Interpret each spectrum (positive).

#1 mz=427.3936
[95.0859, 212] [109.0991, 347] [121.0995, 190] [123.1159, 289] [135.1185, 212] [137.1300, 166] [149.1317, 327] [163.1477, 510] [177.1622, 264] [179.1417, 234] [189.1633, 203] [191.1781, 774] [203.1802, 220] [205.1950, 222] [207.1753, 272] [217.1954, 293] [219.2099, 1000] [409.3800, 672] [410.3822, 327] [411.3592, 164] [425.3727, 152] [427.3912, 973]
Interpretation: Ion formula C30H51O+; adduct and structure open. Likely class: Prenol lipids. It comes off at 10.9 min.
Peak formulas, by exact mass: m/z 427.3912 C30H51O+ precursor; m/z 411.3592 C29H47O+ loss of CH4; m/z 409.3800 C30H49+ loss of H2O; m/z 219.2099 C16H27+; m/z 217.1954 C16H25+; m/z 207.1753 C14H23O+; m/z 205.1950 C15H25+; m/z 203.1802 C15H23+; m/z 191.1781 C14H23+; m/z 189.1633 C14H21+; m/z 179.1417 C12H19O+; m/z 177.1622 C13H21+; m/z 163.1477 C12H19+; m/z 149.1317 C11H17+; m/z 123.1159 C9H15+; m/z 121.0995 C9H13+; m/z 109.0991 C8H13+; m/z 95.0859 C7H11+

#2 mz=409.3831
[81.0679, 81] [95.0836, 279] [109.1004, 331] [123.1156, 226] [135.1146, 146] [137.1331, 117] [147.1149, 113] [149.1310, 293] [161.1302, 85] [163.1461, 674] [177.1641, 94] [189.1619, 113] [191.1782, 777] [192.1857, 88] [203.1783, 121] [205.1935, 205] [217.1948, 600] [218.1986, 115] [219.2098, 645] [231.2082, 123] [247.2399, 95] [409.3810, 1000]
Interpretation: Ion formula C30H49+; adduct and structure open. It comes off at 11.0 min.
Structure candidates, most likely first: beta-amyrin, CC1(C)CCC2(C)CCC3(C)C(=CCC4C5(C)CCC(O)C(C)(C)C5CCC43C)C2C1 as [M+H-H2O]+ (7%); Dammarenediol II, CC(C)=CCCC(C)(O)C1CCC2(C)C1CCC1C3(C)CCC(O)C(C)(C)C3CCC12C as [M+H-2H2O]+ (6%); none of these (87%)
Peak formulas, by exact mass: m/z 409.3810 C30H49+ precursor; m/z 247.2399 C18H31+; m/z 231.2082 C17H27+; m/z 219.2098 C16H27+; m/z 217.1948 C16H25+; m/z 205.1935 C15H25+; m/z 203.1783 C15H23+; m/z 191.1782 C14H23+; m/z 189.1619 C14H21+; m/z 177.1641 C13H21+; m/z 163.1461 C12H19+; m/z 149.1310 C11H17+; m/z 147.1149 C11H15+; m/z 137.1331 C10H17+; m/z 123.1156 C9H15+; m/z 109.1004 C8H13+; m/z 95.0836 C7H11+; m/z 81.0679 C6H9+

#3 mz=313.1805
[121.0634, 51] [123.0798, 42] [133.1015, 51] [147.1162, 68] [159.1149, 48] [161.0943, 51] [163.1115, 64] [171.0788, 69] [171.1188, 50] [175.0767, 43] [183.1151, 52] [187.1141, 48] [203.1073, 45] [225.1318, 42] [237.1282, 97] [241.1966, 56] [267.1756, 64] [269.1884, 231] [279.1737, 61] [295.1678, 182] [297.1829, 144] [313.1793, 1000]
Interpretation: Ion formula C20H25O3+; adduct and structure open. It comes off at 11.0 min.
Peak formulas, by exact mass: m/z 313.1793 C20H25O3+ precursor; m/z 295.1678 C20H23O2+ loss of H2O; m/z 269.1884 C19H25O+ loss of CO2; m/z 267.1756 C19H23O+ loss of CH2O2; m/z 241.1966 C18H25+ loss of C2O3; m/z 237.1282 C17H17O+ loss of C3H8O2; m/z 203.1073 C13H15O2+; m/z 183.1151 C14H15+; m/z 175.0767 C11H11O2+; m/z 171.0788 C12H11O+; m/z 163.1115 C11H15O+; m/z 161.0943 C11H13O+; m/z 159.1149 C12H15+; m/z 147.1162 C11H15+; m/z 133.1015 C10H13+; m/z 123.0798 C8H11O+; m/z 121.0634 C8H9O+

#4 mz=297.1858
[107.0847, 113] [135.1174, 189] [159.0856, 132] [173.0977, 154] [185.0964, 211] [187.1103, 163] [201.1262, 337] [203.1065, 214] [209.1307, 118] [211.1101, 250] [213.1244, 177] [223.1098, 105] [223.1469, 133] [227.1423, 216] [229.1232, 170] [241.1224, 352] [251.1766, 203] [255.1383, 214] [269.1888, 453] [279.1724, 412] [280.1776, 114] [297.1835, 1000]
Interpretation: Ion formula C20H25O2+; adduct and structure open. It comes off at 11.1 min.
Peak formulas, by exact mass: m/z 297.1835 C20H25O2+ precursor; m/z 279.1724 C20H23O+ loss of H2O; m/z 269.1888 C19H25O+ loss of CO; m/z 255.1383 C17H19O2+ loss of C3H6; m/z 251.1766 C19H23+ loss of CH2O2; m/z 241.1224 C16H17O2+ loss of C4H8; m/z 229.1232 C15H17O2+ loss of C5H8; m/z 227.1423 C16H19O+ loss of C4H6O; m/z 223.1469 C17H19+ loss of C3H6O2; m/z 223.1098 C16H15O+ loss of C4H10O; m/z 211.1101 C15H15O+ loss of C5H10O; m/z 209.1307 C16H17+ loss of C4H8O2; m/z 203.1065 C13H15O2+ loss of C7H10; m/z 201.1262 C14H17O+ loss of C6H8O; m/z 187.1103 C13H15O+; m/z 185.0964 C13H13O+; m/z 173.0977 C12H13O+; m/z 135.1174 C10H15+; m/z 107.0847 C8H11+

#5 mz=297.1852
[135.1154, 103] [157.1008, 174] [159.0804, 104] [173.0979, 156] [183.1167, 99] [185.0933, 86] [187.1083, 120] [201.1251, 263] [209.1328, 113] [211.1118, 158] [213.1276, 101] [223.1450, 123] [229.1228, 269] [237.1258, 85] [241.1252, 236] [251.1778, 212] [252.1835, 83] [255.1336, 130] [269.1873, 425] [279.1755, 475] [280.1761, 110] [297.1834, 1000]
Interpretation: Ion formula C20H25O2+; adduct and structure open. It comes off at 11.2 min.
Peak formulas, by exact mass: m/z 297.1834 C20H25O2+ precursor; m/z 279.1755 C20H23O+ loss of H2O; m/z 269.1873 C19H25O+ loss of CO; m/z 251.1778 C19H23+ loss of CH2O2; m/z 237.1258 C17H17O+ loss of C3H8O; m/z 229.1228 C15H17O2+ loss of C5H8; m/z 213.1276 C15H17O+ loss of C5H8O; m/z 211.1118 C15H15O+ loss of C5H10O; m/z 209.1328 C16H17+ loss of C4H8O2; m/z 201.1251 C14H17O+ loss of C6H8O; m/z 183.1167 C14H15+; m/z 159.0804 C11H11O+; m/z 157.1008 C12H13+; m/z 135.1154 C10H15+

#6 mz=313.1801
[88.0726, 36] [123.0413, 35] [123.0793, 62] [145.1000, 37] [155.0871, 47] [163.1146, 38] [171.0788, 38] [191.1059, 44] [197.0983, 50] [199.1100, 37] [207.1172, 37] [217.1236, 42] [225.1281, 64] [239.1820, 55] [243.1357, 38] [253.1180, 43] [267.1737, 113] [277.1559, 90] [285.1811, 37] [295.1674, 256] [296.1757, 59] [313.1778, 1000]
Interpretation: Tentative composition C20H25O3+. It comes off at 11.2 min.
Peak formulas, by exact mass: m/z 313.1778 C20H25O3+ precursor; m/z 295.1674 C20H23O2+ loss of H2O; m/z 285.1811 C19H25O2+ loss of CO; m/z 277.1559 C20H21O+ loss of 2 H2O; m/z 267.1737 C19H23O+ loss of CH2O2; m/z 243.1357 C16H19O2+ loss of C4H6O; m/z 225.1281 C16H17O+ loss of C4H8O2; m/z 217.1236 C14H17O2+ loss of C6H8O; m/z 207.1172 C16H15+; m/z 199.1100 C14H15O+; m/z 191.1059 C12H15O2+; m/z 171.0788 C12H11O+; m/z 145.1000 C11H13+; m/z 123.0793 C8H11O+

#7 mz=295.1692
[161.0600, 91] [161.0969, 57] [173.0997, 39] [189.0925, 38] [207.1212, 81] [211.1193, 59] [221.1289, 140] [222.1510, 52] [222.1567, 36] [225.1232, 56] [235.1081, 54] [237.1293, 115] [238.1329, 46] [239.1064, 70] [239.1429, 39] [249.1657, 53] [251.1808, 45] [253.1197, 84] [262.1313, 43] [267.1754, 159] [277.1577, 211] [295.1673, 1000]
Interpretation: Ion formula C20H23O2+; adduct and structure open. It comes off at 11.3 min.
Peak formulas, by exact mass: m/z 295.1673 C20H23O2+ precursor; m/z 277.1577 C20H21O+ loss of H2O; m/z 267.1754 C19H23O+ loss of CO; m/z 253.1197 C17H17O2+ loss of C3H6; m/z 251.1808 C19H23+ loss of CO2; m/z 249.1657 C19H21+ loss of CH2O2; m/z 239.1429 C17H19O+ loss of C3H4O; m/z 239.1064 C16H15O2+ loss of C4H8; m/z 237.1293 C17H17O+ loss of C3H6O; m/z 189.0925 C12H13O2+; m/z 161.0969 C11H13O+; m/z 161.0600 C10H9O2+

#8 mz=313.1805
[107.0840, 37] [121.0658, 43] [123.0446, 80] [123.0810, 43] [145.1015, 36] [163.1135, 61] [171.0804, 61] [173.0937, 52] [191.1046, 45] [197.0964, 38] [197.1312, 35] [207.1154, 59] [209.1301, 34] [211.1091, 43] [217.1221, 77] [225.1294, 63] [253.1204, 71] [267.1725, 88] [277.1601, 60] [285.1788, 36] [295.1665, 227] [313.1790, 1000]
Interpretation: Tentative composition C20H25O3+. It comes off at 11.4 min.
Peak formulas, by exact mass: m/z 313.1790 C20H25O3+ precursor; m/z 295.1665 C20H23O2+ loss of H2O; m/z 277.1601 C20H21O+ loss of 2 H2O; m/z 267.1725 C19H23O+ loss of CH2O2; m/z 253.1204 C17H17O2+ loss of C3H8O; m/z 225.1294 C16H17O+ loss of C4H8O2; m/z 217.1221 C14H17O2+ loss of C6H8O; m/z 211.1091 C15H15O+; m/z 209.1301 C16H17+; m/z 207.1154 C16H15+; m/z 197.1312 C15H17+; m/z 197.0964 C14H13O+; m/z 191.1046 C12H15O2+; m/z 173.0937 C12H13O+; m/z 171.0804 C12H11O+; m/z 145.1015 C11H13+; m/z 123.0810 C8H11O+; m/z 123.0446 C7H7O2+; m/z 121.0658 C8H9O+; m/z 107.0840 C8H11+

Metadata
Source: Euphorbia weberbaueri
Acquired on: Maxis II q-TOF
Study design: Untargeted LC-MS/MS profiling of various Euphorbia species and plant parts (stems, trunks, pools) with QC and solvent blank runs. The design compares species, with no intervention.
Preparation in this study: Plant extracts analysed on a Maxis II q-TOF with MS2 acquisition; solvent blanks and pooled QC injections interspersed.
Title: Various plant parts
Repository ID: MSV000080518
